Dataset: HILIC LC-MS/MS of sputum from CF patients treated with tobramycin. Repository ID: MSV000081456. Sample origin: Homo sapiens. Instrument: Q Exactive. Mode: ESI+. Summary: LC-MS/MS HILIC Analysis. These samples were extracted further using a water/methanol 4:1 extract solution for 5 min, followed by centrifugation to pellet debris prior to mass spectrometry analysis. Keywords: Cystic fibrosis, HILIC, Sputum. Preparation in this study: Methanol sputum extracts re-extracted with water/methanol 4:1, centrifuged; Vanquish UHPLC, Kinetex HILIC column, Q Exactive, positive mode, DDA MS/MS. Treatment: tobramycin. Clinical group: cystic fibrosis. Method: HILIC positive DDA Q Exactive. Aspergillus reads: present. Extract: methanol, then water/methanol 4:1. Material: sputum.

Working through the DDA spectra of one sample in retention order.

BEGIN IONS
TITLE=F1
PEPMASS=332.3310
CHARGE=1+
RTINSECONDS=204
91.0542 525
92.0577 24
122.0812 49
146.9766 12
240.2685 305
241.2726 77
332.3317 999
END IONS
Main product ions: 240.2685 C16H34N+, 91.0542 C7H7+. Benzyl-dimethyl-tetradecylammonium, CCCCCCCCCCCCCC[N+](C)(C)Cc1ccccc1 or a close isomer (C23H42N, [M]+). Estimated probability 0.95.
Ranked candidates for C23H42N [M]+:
- 95% Benzyl-dimethyl-tetradecylammonium, CCCCCCCCCCCCCC[N+](C)(C)Cc1ccccc1
- 5% something else

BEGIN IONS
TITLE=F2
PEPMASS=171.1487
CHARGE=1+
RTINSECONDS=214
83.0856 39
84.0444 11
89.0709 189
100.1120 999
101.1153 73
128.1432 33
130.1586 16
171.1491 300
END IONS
Main product ions: 100.1120 C6H14N+, 89.0709 C3H9N2O+. Likely formula C9H18N2O ([M+H]+, ion C9H19N2O+). Estimated probability 0.94.
Ranked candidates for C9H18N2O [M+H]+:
- 16% 1-Cyclohexyl-3-ethylurea, CCNC(=O)NC1CCCCC1
- 7% 2-amino-N-cyclohexylpropanamide, CC(N)C(=O)NC1CCCCC1
- 77% something else

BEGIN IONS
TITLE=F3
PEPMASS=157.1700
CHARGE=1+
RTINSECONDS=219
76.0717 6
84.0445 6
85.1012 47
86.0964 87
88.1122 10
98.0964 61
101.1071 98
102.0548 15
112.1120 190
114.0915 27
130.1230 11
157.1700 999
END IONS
Fragments: 112.1120 C7H14N+, 101.1071 C5H13N2+, 98.0964 C6H12N+, 88.1122 C5H14N+, 86.0964 C5H12N+, 85.1012 C6H13+. The ion is C9H21N2+. Estimated probability 0.98.

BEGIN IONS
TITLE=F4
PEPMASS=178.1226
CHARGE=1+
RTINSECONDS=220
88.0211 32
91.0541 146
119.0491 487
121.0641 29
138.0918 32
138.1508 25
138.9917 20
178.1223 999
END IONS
Fragments: 138.0918 C8H12NO+, 121.0641 C8H9O+, 119.0491 C8H7O+, 91.0541 C7H7+. The ion is C11H16NO+. Estimated probability 1.00.

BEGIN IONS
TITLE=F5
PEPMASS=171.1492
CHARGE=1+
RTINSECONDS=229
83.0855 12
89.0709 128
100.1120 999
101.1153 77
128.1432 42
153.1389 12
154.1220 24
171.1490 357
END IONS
Peaks explained: 100.1120 C6H14N+, 89.0709 C3H9N2O+. Likely formula C9H18N2O ([M+H]+, ion C9H19N2O+). Estimated probability 0.93.
Ranked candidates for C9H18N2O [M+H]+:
- 16% 1-Cyclohexyl-3-ethylurea, CCNC(=O)NC1CCCCC1
- 7% 2-amino-N-cyclohexylpropanamide, CC(N)C(=O)NC1CCCCC1
- 77% something else

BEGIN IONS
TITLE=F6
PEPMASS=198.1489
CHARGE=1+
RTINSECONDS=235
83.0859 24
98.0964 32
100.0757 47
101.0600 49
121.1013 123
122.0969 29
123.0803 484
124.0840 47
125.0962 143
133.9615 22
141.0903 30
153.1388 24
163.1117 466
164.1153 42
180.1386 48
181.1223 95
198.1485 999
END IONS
Main product ions: 181.1223 C11H17O2+, 163.1117 C11H15O+, 125.0962 C8H13O+, 123.0803 C8H11O+, 121.1013 C9H13+, 101.0600 C5H9O2+. The ion is C11H20NO2+. Estimated probability 0.99.

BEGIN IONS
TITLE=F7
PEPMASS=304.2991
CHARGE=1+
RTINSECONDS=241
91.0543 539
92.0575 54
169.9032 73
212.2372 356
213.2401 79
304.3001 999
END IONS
Peaks explained: 212.2372 C14H30N+, 91.0543 C7H7+. Benzododecinium, CCCCCCCCCCCC[N+](C)(C)Cc1ccccc1 or a close isomer (C21H38N, [M]+). Estimated probability 0.95.
Ranked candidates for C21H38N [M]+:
- 95% Benzododecinium, CCCCCCCCCCCC[N+](C)(C)Cc1ccccc1
- 5% something else

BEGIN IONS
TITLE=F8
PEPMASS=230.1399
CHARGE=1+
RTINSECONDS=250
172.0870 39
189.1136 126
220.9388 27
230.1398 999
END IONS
Fragments: 189.1136 C10H13N4+, 172.0870 C10H10N3+. The ion is C12H16N5+. Estimated probability 0.93.

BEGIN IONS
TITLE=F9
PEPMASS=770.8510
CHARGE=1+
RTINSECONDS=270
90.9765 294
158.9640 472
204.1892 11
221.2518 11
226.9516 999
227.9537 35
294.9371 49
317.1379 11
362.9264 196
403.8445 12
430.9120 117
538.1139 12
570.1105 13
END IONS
No confident match or formula.

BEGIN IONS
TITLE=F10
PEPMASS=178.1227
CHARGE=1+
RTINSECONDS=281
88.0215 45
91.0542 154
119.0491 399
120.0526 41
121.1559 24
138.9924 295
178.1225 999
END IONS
Main product ions: 119.0491 C8H7O+, 91.0542 C7H7+. The ion is C11H16NO+. Estimated probability 0.94.

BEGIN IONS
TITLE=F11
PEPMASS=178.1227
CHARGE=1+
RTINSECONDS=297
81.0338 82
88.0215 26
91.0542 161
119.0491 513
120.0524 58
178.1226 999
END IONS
The ion is C11H16NO+. Estimated probability 1.00.
Ranked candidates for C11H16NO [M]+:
- 15% trimethyl(phenacyl)azanium, C[N+](C)(C)CC(=O)c1ccccc1
- 5% (2-formylphenyl)methyl-trimethylazanium, C[N+](C)(C)Cc1ccccc1C=O
- 80% something else

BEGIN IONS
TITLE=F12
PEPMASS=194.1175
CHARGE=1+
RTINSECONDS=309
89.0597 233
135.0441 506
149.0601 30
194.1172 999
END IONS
The ion is C11H16NO2+. Estimated probability 0.98.

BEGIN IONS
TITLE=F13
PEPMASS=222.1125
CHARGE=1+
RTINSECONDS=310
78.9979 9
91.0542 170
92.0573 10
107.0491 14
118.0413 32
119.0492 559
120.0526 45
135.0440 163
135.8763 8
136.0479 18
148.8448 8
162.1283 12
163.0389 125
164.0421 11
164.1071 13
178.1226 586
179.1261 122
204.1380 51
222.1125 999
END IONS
Assigned ions: 178.1226 C11H16NO+, 119.0492 C8H7O+, 91.0542 C7H7+. The ion is C12H16NO3+. Estimated probability 1.00.

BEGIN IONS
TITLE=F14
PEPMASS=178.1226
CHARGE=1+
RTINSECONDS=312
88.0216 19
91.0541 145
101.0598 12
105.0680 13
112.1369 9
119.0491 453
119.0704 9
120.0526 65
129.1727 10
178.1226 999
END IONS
Main product ions: 119.0491 C8H7O+, 91.0541 C7H7+. The ion is C11H16NO+. Estimated probability 1.00.

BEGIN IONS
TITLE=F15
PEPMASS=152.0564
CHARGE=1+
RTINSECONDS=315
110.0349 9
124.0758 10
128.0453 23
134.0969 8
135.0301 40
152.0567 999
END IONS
Fragments: 135.0301 C5H3N4O+, 110.0349 C4H4N3O+. The ion is C5H6N5O+. Estimated probability 1.00.

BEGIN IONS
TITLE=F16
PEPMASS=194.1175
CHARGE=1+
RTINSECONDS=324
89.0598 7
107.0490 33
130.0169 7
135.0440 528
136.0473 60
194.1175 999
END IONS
Main product ions: 135.0440 C8H7O2+, 107.0490 C7H7O+. The ion is C11H16NO2+. Estimated probability 0.99.

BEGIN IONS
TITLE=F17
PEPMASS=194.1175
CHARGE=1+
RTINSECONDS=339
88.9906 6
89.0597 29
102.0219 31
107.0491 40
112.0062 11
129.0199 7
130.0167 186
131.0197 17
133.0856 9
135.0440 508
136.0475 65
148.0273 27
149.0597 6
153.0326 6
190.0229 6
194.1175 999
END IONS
Peaks explained: 135.0440 C8H7O2+, 107.0491 C7H7O+. The ion is C11H16NO2+. Estimated probability 0.99.

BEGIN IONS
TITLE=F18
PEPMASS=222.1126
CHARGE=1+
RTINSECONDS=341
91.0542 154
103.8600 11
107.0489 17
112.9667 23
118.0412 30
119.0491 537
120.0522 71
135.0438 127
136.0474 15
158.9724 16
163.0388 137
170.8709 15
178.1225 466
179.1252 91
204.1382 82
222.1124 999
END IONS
Fragments: 178.1225 C11H16NO+, 163.0388 C9H7O3+, 135.0438 C8H7O2+, 119.0491 C8H7O+, 91.0542 C7H7+. The ion is C12H16NO3+. Estimated probability 1.00.
